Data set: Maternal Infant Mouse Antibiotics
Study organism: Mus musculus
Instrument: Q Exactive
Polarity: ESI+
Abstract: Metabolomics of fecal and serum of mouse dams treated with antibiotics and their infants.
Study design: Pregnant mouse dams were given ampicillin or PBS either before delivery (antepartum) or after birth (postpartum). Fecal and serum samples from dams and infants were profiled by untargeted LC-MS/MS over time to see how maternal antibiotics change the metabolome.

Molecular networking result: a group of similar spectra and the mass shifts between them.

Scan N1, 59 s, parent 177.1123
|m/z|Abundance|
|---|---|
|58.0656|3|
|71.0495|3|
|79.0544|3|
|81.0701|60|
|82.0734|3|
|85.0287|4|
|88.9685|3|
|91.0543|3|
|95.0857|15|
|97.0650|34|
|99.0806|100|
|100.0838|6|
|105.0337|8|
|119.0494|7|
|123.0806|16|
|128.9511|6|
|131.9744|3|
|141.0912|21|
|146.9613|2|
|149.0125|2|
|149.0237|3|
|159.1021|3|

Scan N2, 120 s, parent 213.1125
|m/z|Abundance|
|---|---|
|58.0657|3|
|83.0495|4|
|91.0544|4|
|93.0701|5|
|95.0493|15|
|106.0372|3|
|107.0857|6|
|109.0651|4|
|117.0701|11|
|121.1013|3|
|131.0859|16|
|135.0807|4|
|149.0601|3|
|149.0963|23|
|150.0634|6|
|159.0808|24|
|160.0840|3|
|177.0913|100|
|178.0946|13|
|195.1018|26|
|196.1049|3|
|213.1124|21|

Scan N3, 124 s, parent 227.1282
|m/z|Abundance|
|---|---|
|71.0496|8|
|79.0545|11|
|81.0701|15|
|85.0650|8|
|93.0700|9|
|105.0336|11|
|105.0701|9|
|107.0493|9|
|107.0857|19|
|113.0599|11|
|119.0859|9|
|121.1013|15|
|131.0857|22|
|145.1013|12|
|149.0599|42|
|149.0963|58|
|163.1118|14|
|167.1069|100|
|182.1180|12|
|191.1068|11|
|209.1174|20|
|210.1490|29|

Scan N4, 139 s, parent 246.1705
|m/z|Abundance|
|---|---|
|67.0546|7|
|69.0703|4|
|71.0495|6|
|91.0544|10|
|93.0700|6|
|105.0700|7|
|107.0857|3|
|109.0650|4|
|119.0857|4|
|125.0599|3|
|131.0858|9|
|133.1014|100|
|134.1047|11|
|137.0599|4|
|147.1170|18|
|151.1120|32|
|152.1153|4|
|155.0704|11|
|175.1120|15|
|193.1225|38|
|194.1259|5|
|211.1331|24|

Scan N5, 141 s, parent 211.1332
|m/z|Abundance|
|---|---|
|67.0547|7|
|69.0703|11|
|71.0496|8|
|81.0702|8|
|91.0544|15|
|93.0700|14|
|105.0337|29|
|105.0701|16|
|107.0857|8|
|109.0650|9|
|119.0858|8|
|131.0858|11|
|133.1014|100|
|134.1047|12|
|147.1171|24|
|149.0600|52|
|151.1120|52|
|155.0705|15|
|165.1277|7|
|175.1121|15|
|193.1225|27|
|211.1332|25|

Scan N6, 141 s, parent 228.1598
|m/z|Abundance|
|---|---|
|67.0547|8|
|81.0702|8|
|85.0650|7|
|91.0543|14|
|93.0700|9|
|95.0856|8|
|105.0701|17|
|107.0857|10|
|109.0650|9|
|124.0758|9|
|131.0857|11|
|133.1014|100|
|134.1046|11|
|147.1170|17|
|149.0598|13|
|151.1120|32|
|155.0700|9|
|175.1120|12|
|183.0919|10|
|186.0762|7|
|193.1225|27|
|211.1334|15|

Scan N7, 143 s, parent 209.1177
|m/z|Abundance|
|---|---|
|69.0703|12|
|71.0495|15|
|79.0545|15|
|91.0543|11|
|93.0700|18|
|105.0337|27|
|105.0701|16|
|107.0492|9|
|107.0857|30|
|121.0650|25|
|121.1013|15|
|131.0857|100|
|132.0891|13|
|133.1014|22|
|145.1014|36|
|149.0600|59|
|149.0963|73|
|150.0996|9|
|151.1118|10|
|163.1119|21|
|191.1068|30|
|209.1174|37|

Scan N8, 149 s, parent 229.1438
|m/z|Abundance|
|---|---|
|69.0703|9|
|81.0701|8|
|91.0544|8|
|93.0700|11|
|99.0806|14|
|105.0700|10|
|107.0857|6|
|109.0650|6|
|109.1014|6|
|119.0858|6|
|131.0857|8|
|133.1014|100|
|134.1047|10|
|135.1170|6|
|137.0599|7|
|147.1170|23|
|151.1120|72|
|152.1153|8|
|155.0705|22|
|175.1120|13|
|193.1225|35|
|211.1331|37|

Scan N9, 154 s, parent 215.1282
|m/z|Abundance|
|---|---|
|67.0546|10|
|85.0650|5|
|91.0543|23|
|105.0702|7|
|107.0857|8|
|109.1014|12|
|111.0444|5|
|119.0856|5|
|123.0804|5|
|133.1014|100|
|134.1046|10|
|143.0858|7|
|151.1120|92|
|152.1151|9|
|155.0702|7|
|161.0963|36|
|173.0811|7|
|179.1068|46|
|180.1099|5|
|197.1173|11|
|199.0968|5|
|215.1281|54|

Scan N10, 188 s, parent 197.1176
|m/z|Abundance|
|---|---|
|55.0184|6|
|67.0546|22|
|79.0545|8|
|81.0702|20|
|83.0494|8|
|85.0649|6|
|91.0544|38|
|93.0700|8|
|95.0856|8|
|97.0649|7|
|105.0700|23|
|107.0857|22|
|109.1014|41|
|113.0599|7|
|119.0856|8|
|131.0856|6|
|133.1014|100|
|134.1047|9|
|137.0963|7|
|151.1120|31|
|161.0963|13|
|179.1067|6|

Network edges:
N5 - N7: 2.0155 (+H2)
N6 - N5: 17.0266 (+H3N)
N8 - N5: 18.0106 (+H2O)
N4 - N5: 35.0373 (+H5NO)
N3 - N5: 15.9950 (+O)
N8 - N9: 14.0156 (+CH2)
N8 - N10: 32.0262 (+CH4O)
N8 - N2: 16.0313 (+CH4)
N8 - N1: 52.0314 (+C4H4)

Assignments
N5: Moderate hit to Jasmonic acid, CCC=CCC1C(=O)CCC1CC(=O)O; C12H18O3 as [M+H]+. The formula is firmer than the structure. Compound class: Lipids and lipid-like molecules / Fatty Acyls.
N7: Main product ions: 149.0963 C10H13O+, 149.0600 C9H9O2+, 145.1014 C11H13+, 131.0857 C10H11+. Ion formula C12H17O3+; adduct and structure open.
N6: Ion formula C12H22NO3+; adduct and structure open.
N8: Ion C12H21O4+, likely [M+H]+ of C12H20O4; structure open.
N4: Ion C12H24NO4+, likely [M+NH4]+ of C12H20O4; structure open.
N3: Main product ions: 167.1069 C10H15O2+, 149.0963 C10H13O+, 149.0599 C9H9O2+, 131.0857 C10H11+. Ion formula C12H19O4+; adduct and structure open.
N9: Ion C11H19O4+, likely [M+H]+ of C11H18O4; structure open.
N10: Peaks explained: 151.1120 C10H15O+, 133.1014 C10H13+, 109.1014 C8H13+, 107.0857 C8H11+, 105.0700 C8H9+, 91.0544 C7H7+. Ion formula C11H17O3+; adduct and structure open.
N2: Ion formula C11H17O4+; adduct and structure open.
N1: Ion C8H17O4+, likely [M+H]+ of C8H16O4; structure open.
